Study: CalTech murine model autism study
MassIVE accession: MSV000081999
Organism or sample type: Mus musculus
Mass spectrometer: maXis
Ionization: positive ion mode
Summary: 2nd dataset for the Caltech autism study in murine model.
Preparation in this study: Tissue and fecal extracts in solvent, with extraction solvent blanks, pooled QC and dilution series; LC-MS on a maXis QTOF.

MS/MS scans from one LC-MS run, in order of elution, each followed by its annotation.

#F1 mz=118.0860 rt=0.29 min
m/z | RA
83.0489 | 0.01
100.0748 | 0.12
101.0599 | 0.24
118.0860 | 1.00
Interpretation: Composition C5H12NO2+; not identified further. (p = 1.00).
Assigned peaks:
- 83.0489: C5H7O+ loss of H2O + NH3
- 100.0748: C5H10NO+ loss of H2O
- 101.0599: C5H9O2+ loss of NH3
- 118.0860: C5H12NO2+ precursor

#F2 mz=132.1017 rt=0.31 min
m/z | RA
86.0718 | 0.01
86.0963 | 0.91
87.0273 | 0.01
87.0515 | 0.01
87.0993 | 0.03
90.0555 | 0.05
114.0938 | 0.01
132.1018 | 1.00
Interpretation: C6H14NO2+; most likely C6H13NO2 as [M+H]+. No structure assigned. (p = 0.99).
Structure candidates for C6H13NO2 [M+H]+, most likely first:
- 2-(propylamino)propanoic acid, CCCNC(C)C(=O)O: 8%
- Leucine, CC(C)CC(N)C(=O)O: 8%
- none of these: 84%
Assigned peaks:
- 86.0963: C5H12N+ loss of CH2O2
- 90.0555: C3H8NO2+ loss of C3H6
- 132.1018: C6H14NO2+ precursor

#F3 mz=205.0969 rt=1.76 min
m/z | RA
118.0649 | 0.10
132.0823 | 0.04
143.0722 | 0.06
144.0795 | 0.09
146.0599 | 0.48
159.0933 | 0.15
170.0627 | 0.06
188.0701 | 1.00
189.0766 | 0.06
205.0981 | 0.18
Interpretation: Level 2: Tryptophan | C11H12N2O2 | [M+H]+ | NC(Cc1c[nH]c2ccccc12)C(=O)O The isomer O=C(O)CNCc1c[nH]c2ccccc12 fits about as well.
Assigned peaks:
- 118.0649: C8H8N+ loss of C3H5NO2
- 146.0599: C9H8NO+ loss of C2H5NO
- 188.0701: C11H10NO2+ loss of NH3
- 205.0981: C11H13N2O2+ precursor

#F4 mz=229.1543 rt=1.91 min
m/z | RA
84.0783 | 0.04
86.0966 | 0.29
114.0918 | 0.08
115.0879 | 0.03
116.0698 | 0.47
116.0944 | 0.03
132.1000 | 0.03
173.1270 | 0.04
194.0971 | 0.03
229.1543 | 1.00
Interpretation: C11H21N2O3+; most likely C11H20N2O3 as [M+H]+. No structure assigned. (p = 0.94).
Structure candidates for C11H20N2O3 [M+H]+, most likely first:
- H-Ile-Pro-OH, CCC(C)C(N)C(=O)N1CCCC1C(=O)O: 22%
- Leucylproline, CC(C)CC(N)C(=O)N1CCCC1C(=O)O: 7%
- none of these: 71%
Assigned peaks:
- 86.0966: C5H12N+
- 114.0918: C6H12NO+
- 116.0698: C5H10NO2+
- 229.1543: C11H21N2O3+ precursor

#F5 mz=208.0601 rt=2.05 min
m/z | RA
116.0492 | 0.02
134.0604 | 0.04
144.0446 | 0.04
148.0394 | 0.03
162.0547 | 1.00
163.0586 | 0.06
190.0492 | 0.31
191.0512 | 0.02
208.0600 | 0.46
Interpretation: Composition C10H10NO4+; not identified further. (p = 1.00).
Assigned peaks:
- 144.0446: C9H6NO+ loss of CH2O2 + H2O
- 162.0547: C9H8NO2+ loss of CH2O2
- 190.0492: C10H8NO3+ loss of H2O
- 208.0600: C10H10NO4+ precursor

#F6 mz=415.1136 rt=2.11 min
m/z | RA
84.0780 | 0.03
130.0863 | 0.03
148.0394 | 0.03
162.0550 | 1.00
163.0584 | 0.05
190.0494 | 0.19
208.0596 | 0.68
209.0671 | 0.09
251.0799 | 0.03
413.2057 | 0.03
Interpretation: Composition C20H19N2O8+; not identified further. (p = 0.98).
Assigned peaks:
- 162.0550: C9H8NO2+
- 190.0494: C10H8NO3+
- 208.0596: C10H10NO4+

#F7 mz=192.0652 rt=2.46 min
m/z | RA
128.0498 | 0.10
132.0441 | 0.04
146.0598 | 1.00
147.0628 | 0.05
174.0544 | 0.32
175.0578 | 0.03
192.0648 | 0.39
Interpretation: Composition C10H10NO3+; not identified further. (p = 1.00).
Assigned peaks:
- 128.0498: C9H6N+ loss of CH2O2 + H2O
- 132.0441: C8H6NO+ loss of C2H4O2
- 146.0598: C9H8NO+ loss of CH2O2
- 174.0544: C10H8NO2+ loss of H2O
- 192.0648: C10H10NO3+ precursor

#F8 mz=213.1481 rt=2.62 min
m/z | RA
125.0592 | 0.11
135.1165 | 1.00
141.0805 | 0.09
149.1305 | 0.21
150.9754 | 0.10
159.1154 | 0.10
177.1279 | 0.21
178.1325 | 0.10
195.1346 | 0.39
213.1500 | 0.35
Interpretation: C12H21O3+; most likely C12H20O3 as [M+H]+. No structure assigned. (p = 0.90).
Structure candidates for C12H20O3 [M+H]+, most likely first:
- Dihydrojasmonic Acid, CCCCCC1C(=O)CCC1CC(=O)O: 23%
- cucurbic acid, CCC=CCC1C(O)CCC1CC(=O)O: 5%
- none of these: 72%
Assigned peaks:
- 125.0592: C7H9O2+ loss of C5H12O
- 135.1165: C10H15+ loss of C2H6O3
- 177.1279: C12H17O+ loss of 2 H2O
- 213.1500: C12H21O3+ precursor

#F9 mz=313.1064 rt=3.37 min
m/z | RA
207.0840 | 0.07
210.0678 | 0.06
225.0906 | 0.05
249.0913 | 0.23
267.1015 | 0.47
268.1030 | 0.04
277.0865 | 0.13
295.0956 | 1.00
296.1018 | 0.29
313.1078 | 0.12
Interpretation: Composition C18H17O5+; not identified further. (p = 1.00).
Assigned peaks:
- 225.0906: C15H13O2+ loss of C3H4O3
- 249.0913: C17H13O2+ loss of CH2O2 + H2O
- 267.1015: C17H15O3+ loss of CH2O2
- 277.0865: C18H13O3+ loss of 2 H2O
- 295.0956: C18H15O4+ loss of H2O
- 313.1078: C18H17O5+ precursor

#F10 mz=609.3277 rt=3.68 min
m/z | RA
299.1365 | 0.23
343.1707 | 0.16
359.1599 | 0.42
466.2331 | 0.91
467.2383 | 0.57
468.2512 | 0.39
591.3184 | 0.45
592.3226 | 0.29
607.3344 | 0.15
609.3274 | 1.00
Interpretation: C33H45N4O7+; most likely C33H44N4O7 as [M+H]+. No structure assigned. Class: Tetrapyrroles and derivatives. (p = 0.93).
Assigned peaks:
- 299.1365: C14H21NO6+•
- 359.1599: C19H23N2O5+
- 466.2331: C26H32N3O5+
- 468.2512: C31H34NO3+
- 591.3184: C33H43N4O6+ loss of H2O
- 592.3226: C33H44N4O6+•
- 609.3274: C33H45N4O7+ precursor

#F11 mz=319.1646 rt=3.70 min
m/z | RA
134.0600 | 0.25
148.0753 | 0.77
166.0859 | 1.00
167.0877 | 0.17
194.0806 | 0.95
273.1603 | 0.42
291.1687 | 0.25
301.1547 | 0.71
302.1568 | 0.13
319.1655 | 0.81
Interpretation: C17H23N2O4+; most likely C17H22N2O4 as [M+H]+. No structure assigned. (p = 0.94).
Assigned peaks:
- 134.0600: C8H8NO+
- 148.0753: C9H10NO+
- 166.0859: C9H12NO2+
- 194.0806: C10H12NO3+
- 273.1603: C16H21N2O2+ loss of CH2O2
- 291.1687: C16H23N2O3+ loss of CO
- 301.1547: C17H21N2O3+ loss of H2O
- 319.1655: C17H23N2O4+ precursor

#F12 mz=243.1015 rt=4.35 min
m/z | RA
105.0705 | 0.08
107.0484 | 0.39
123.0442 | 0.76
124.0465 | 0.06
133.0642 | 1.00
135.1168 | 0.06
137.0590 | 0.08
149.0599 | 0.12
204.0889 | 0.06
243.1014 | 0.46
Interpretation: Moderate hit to Equol, Oc1ccc(C2COc3cc(O)ccc3C2)cc1; C15H14O3 as [M+H]+. The formula is firmer than the structure.
Assigned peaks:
- 105.0705: C8H9+
- 107.0484: C7H7O+
- 123.0442: C7H7O2+
- 133.0642: C9H9O+
- 137.0590: C8H9O2+
- 149.0599: C9H9O2+ loss of C6H6O
- 243.1014: C15H15O3+ precursor

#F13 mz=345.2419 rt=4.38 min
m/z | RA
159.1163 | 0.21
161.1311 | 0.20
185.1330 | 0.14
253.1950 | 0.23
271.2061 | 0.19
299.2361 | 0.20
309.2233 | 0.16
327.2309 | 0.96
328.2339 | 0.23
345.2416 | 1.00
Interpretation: Composition C22H33O3+; not identified further. (p = 1.00).
Assigned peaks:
- 159.1163: C12H15+
- 185.1330: C14H17+
- 253.1950: C19H25+ loss of C3H8O3
- 271.2061: C19H27O+ loss of C3H6O2
- 299.2361: C21H31O+ loss of CH2O2
- 327.2309: C22H31O2+ loss of H2O
- 345.2416: C22H33O3+ precursor

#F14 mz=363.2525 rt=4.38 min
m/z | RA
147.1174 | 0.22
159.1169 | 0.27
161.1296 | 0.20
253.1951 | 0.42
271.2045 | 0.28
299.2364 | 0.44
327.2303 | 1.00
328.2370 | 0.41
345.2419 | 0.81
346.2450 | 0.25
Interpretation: C22H35O4+; most likely C22H34O4 as [M+H]+. No structure assigned. (p = 0.81).
Structure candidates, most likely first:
- Dinorhyocholic acid, CC(C(=O)O)C1CCC2C3C(O)C(O)C4CC(O)CCC4(C)C3CCC12C as [M+H-H2O]+: 12%
- CC1C(=O)OC2CC3C4CCC5CC(O)C(O)CC5(C)C4CCC3(C)C21 as [M+H]+: 9%
- CC(C(=O)O)C1CCC2C3CCC4CC(O)CCC4(C)C3C(=O)CC12C as [M+H]+: 8%
- Dinoravicholic acid, CC(C(=O)O)C1C(O)CC2C3C(O)CC4CC(O)CCC4(C)C3CCC21C as [M+H-H2O]+: 7%
- none of these: 64%
Assigned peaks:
- 147.1174: C11H15+
- 159.1169: C12H15+
- 253.1951: C19H25+
- 271.2045: C19H27O+ loss of C3H8O3
- 299.2364: C21H31O+ loss of CH2O2 + H2O
- 327.2303: C22H31O2+ loss of 2 H2O
- 345.2419: C22H33O3+ loss of H2O

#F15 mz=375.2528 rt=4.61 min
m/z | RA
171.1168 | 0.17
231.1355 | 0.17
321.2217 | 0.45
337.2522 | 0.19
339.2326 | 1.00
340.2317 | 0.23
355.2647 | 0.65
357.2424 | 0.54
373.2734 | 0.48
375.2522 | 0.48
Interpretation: Composition C23H35O4+; not identified further. May be an in-source fragment. (p = 1.00).
Assigned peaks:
- 171.1168: C13H15+
- 321.2217: C23H29O+ loss of 3 H2O
- 339.2326: C23H31O2+ loss of 2 H2O
- 357.2424: C23H33O3+ loss of H2O
- 375.2522: C23H35O4+ precursor

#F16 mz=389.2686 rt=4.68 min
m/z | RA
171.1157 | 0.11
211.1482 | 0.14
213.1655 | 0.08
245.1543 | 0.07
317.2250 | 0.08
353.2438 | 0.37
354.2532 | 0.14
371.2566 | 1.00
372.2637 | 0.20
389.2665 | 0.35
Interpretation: Composition C24H37O4+; not identified further. Class: Steroids and steroid derivatives. (p = 1.00).
Structure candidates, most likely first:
- 3beta-Hydroxy-11-oxo-5beta-chol-8-en-24-oic Acid, CC(CCC(=O)O)C1CCC2C3=C(C(=O)CC21C)C1(C)CCC(O)CC1CC3 as [M+H]+: 4%
- 3,12-Diketocholanic acid, CC(CCC(=O)O)C1CCC2C3CCC4CC(=O)CCC4(C)C3CC(=O)C12C as [M+H]+: 4%
- 3beta,7alpha,12alpha-Trihydroxychol-5-en-24-oic Acid, CC(CCC(=O)O)C1CCC2C3C(O)C=C4CC(O)CCC4(C)C3CC(O)C12C as [M+H-H2O]+: 3%
- none of these: 89%
Assigned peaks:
- 171.1157: C13H15+
- 211.1482: C16H19+
- 317.2250: C24H29+ loss of H8O4
- 371.2566: C24H35O3+ loss of H2O
- 389.2665: C24H37O4+ precursor

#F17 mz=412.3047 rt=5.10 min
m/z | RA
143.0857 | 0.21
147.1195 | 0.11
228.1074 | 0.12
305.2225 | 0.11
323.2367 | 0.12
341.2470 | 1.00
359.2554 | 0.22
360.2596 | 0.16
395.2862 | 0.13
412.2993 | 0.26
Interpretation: Composition C23H42NO5+; not identified further. (p = 0.98).
Structure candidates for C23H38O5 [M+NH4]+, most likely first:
- Norcholic acid, CC(CC(=O)O)C1CCC2C3C(O)CC4CC(O)CCC4(C)C3CC(O)C12C: 16%
- CC(CCC(=O)O)C1CCC2C3C(O)CC4CC(O)CCC4C3CC(O)C12C: 7%
- CC(CCC(=O)O)C1CCC2C1C(O)CC1C2C(O)CC2CC(O)CCC21C: 6%
- CC12CCC(O)CC1CC(O)C1C2CC(O)C2(C)C(CCCC(=O)O)CCC12: 5%
- CC(CCC(=O)O)C1C(O)CC2C1CCC1C2C(O)CC2CC(O)CCC21C: 4%
- none of these: 62%
Assigned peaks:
- 143.0857: C11H11+
- 323.2367: C23H31O+ loss of H11NO4
- 341.2470: C23H33O2+ loss of H9NO3

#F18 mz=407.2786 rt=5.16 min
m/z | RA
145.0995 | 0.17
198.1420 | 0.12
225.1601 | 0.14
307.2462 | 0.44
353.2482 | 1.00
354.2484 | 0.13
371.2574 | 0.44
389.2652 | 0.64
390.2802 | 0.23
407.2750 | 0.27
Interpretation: Composition C24H39O5+; not identified further. (p = 1.00).
Structure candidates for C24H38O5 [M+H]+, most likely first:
- 3-alpha-7-beta-12-keto, CC(CCC(=O)O)C1CCC2C3C(O)CC4CC(O)CCC4(C)C3CC(=O)C12C: 10%
- CC1CCC(=O)OC2CC3C4C(O)CC5CC(O)CCC5(C)C4CC(O)C3(C)C12: 4%
- CC1CC(=O)C(C)(CCC(=O)O)C2CCC3(C)C(C(C)CCC(=O)O)CCC3C12: 4%
- 7-Ketodeoxycholic acid, CC(CCC(=O)O)C1CCC2C3C(=O)CC4CC(O)CCC4(C)C3CC(O)C12C: 3%
- none of these: 79%
Assigned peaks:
- 307.2462: C16H35O5+
- 353.2482: C24H33O2+ loss of 3 H2O
- 371.2574: C24H35O3+ loss of 2 H2O
- 407.2750: C24H39O5+ precursor

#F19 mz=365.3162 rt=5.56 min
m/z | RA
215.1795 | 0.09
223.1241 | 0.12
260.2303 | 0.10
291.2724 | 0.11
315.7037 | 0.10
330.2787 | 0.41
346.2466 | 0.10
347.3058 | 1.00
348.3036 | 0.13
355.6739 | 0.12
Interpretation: Composition C22H41N2O2+; not identified further. (p = 0.99).
Assigned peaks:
- 330.2787: C22H36NO+ loss of H2O + NH3
- 347.3058: C22H39N2O+ loss of H2O

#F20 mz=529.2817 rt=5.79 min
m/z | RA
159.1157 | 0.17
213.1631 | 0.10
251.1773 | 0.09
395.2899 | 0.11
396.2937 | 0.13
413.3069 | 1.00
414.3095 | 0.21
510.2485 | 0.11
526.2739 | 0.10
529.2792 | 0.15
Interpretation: Composition C27H45O8S+; not identified further. (p = 0.97).
Assigned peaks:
- 159.1157: C12H15+
- 213.1631: C16H21+
- 413.3069: C24H45O3S+
- 529.2792: C27H45O8S+ precursor

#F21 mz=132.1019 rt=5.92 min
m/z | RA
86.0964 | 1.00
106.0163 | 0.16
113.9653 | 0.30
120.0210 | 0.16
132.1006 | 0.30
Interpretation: C6H14NO2+; most likely C6H13NO2 as [M+H]+. No structure assigned. Class: Carboxylic acids and derivatives. (p = 0.97).
Structure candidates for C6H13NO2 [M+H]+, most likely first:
- Isoleucine, CCC(C)C(N)C(=O)O: 30%
- Leucine, CC(C)CC(N)C(=O)O: 5%
- none of these: 65%
Assigned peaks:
- 86.0964: C5H12N+ loss of CH2O2
- 132.1006: C6H14NO2+ precursor

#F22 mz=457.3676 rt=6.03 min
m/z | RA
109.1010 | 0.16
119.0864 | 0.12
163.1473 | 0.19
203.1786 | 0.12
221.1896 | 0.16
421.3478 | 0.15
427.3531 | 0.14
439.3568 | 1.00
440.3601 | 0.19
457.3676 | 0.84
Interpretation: C30H49O3+; most likely C30H48O3 as [M+H]+. No structure assigned. (p = 0.85).
Assigned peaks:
- 109.1010: C8H13+
- 163.1473: C12H19+
- 203.1786: C15H23+
- 221.1896: C15H25O+
- 439.3568: C30H47O2+ loss of H2O
- 457.3676: C30H49O3+ precursor

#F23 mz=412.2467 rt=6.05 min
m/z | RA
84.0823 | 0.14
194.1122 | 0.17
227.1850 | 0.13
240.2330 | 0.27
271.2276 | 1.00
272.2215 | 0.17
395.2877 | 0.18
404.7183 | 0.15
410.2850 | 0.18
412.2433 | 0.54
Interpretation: Fragments are those of a lysophosphatidylethanolamine. Mass fits LPE 13:0, C18H38NO7P, as [M+H]+.
Assigned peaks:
- 272.2215: C15H30NO3+
- 412.2433: C18H39NO7P+ precursor

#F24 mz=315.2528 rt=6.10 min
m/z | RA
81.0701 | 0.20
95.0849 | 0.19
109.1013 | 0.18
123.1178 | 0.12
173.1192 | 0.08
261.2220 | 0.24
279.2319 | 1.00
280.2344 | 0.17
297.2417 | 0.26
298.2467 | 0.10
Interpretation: Composition C18H35O4+; not identified further. (p = 1.00).
Assigned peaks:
- 81.0701: C6H9+
- 95.0849: C7H11+
- 109.1013: C8H13+
- 279.2319: C18H31O2+ loss of 2 H2O
- 297.2417: C18H33O3+ loss of H2O

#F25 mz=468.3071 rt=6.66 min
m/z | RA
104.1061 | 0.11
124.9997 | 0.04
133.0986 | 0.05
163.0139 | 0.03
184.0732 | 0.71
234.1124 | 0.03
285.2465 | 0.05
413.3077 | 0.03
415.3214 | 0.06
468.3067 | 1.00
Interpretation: lysophosphatidylcholine; LPC 14:0; C22H46NO7P; [M+H]+.
Assigned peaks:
- 104.1061: C5H14NO+
- 124.9997: C2H6O4P+
- 184.0732: C5H15NO4P+
- 234.1124: C13H16NO3+
- 468.3067: C22H47NO7P+ precursor

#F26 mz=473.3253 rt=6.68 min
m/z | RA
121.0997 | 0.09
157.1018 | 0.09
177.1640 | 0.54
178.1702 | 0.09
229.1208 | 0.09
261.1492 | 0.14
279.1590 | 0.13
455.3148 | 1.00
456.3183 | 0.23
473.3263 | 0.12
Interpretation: C29H45O5+; most likely C29H44O5 as [M+H]+. No structure assigned. (p = 0.92).
Assigned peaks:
- 157.1018: C12H13+
- 177.1640: C13H21+
- 279.1590: C16H23O4+
- 455.3148: C29H43O4+ loss of H2O
- 473.3263: C29H45O5+ precursor

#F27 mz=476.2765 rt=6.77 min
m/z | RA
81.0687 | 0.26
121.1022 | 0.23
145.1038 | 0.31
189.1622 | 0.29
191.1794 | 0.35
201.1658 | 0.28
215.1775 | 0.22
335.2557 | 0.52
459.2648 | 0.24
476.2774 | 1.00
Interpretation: lysophosphatidylethanolamine; LPE 18:3; C23H42NO7P; [M+H]+.
Assigned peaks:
- 191.1794: C14H23+
- 476.2774: C23H43NO7P+ precursor

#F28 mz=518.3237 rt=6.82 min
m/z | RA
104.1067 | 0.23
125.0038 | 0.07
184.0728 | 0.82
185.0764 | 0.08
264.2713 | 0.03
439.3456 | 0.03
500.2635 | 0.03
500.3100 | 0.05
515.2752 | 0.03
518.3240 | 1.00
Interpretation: lysophosphatidylcholine; LPC 18:3; C26H48NO7P; [M+H]+.
Assigned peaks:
- 104.1067: C5H14NO+
- 184.0728: C5H15NO4P+
- 518.3240: C26H49NO7P+ precursor

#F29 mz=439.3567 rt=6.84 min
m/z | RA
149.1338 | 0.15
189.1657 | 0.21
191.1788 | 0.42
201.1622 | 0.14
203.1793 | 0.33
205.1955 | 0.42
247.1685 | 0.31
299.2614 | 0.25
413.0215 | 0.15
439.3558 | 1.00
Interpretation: Composition C30H47O2+; not identified further. (p = 1.00).
Assigned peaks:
- 191.1788: C14H23+
- 203.1793: C15H23+
- 205.1955: C15H25+
- 247.1685: C16H23O2+
- 439.3558: C30H47O2+ precursor

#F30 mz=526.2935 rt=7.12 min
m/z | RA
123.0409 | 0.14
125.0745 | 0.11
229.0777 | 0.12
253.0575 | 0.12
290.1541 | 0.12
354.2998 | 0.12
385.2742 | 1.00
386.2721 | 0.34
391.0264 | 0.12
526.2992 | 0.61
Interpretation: Formula only (level 4): ion C27H45NO7P+; adduct uncertain.
Assigned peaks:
- 354.2998: C21H40NO3+
- 385.2742: C25H37O3+

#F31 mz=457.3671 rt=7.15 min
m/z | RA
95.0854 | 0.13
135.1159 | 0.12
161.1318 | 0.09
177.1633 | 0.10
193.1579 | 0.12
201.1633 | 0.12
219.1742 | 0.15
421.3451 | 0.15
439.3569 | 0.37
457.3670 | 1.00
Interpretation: Composition C30H49O3+; not identified further. (p = 1.00).
Assigned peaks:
- 95.0854: C7H11+
- 135.1159: C10H15+
- 161.1318: C12H17+
- 177.1633: C13H21+
- 193.1579: C13H21O+
- 201.1633: C15H21+
- 219.1742: C15H23O+
- 421.3451: C30H45O+ loss of 2 H2O
- 439.3569: C30H47O2+ loss of H2O
- 457.3670: C30H49O3+ precursor

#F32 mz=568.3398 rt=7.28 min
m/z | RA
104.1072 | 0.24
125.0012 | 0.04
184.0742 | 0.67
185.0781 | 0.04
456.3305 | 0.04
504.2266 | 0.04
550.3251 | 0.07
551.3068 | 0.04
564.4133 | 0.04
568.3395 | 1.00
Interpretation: LPC 22:6, C30H50NO7P, [M+H]+; lysophosphatidylcholine by its class-specific fragments.
Assigned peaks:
- 104.1072: C5H14NO+
- 568.3395: C30H51NO7P+ precursor

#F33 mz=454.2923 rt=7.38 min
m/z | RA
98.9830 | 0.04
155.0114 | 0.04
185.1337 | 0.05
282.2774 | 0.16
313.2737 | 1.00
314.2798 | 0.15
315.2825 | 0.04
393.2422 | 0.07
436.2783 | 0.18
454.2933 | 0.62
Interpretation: LPE 16:0, C21H44NO7P, [M+H]+; lysophosphatidylethanolamine by its class-specific fragments.
Assigned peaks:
- 98.9830: H4O4P+
- 313.2737: C19H37O3+
- 454.2933: C21H45NO7P+ precursor

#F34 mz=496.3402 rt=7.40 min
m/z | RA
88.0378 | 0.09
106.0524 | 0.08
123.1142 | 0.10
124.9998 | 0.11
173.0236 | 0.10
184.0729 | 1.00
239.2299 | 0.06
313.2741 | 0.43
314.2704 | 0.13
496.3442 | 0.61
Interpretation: [M+H]+ of LPC 16:0, C24H50NO7P (rule-based lipid annotation).
Assigned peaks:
- 124.9998: C2H6O4P+
- 184.0729: C5H15NO4P+
- 313.2741: C19H37O3+
- 496.3442: C24H51NO7P+ precursor

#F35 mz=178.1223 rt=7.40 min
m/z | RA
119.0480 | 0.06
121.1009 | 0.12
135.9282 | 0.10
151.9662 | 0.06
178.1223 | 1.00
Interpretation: Composition C11H16NO+; not identified further. (p = 0.93).
Assigned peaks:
- 119.0480: C8H7O+ loss of C3H9N
- 121.1009: C9H13+ loss of C2H3NO
- 178.1223: C11H16NO+ precursor

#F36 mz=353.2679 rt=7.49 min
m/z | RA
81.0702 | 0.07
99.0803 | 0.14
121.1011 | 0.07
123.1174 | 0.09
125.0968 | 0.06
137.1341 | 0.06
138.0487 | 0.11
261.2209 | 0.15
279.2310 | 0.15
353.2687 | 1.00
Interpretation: Composition C21H37O4+; not identified further. (p = 0.99).
Assigned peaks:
- 81.0702: C6H9+
- 99.0803: C6H11O+
- 121.1011: C9H13+
- 123.1174: C9H15+
- 125.0968: C8H13O+
- 261.2209: C18H29O+ loss of C3H8O3
- 279.2310: C18H31O2+ loss of C3H6O2
- 353.2687: C21H37O4+ precursor

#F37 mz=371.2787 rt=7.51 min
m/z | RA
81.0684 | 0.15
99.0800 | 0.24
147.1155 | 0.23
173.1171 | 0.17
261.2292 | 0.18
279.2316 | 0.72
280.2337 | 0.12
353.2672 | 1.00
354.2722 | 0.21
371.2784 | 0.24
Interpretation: Composition C21H39O5+; not identified further. (p = 0.93).
Assigned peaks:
- 99.0800: C6H11O+
- 173.1171: C9H17O3+
- 279.2316: C18H31O2+ loss of C3H8O3
- 353.2672: C21H37O4+ loss of H2O
- 371.2784: C21H39O5+ precursor

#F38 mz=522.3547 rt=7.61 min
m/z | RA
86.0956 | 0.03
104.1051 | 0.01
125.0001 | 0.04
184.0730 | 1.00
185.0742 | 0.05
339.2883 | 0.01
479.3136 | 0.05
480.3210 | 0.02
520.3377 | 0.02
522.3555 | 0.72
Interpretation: Composition C26H53NO7P+; not identified further. Class: Glycerophospholipids. (p = 1.00).
Assigned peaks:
- 184.0730: C5H15NO4P+
- 479.3136: C24H48O7P+ loss of C2H5N
- 522.3555: C26H53NO7P+ precursor
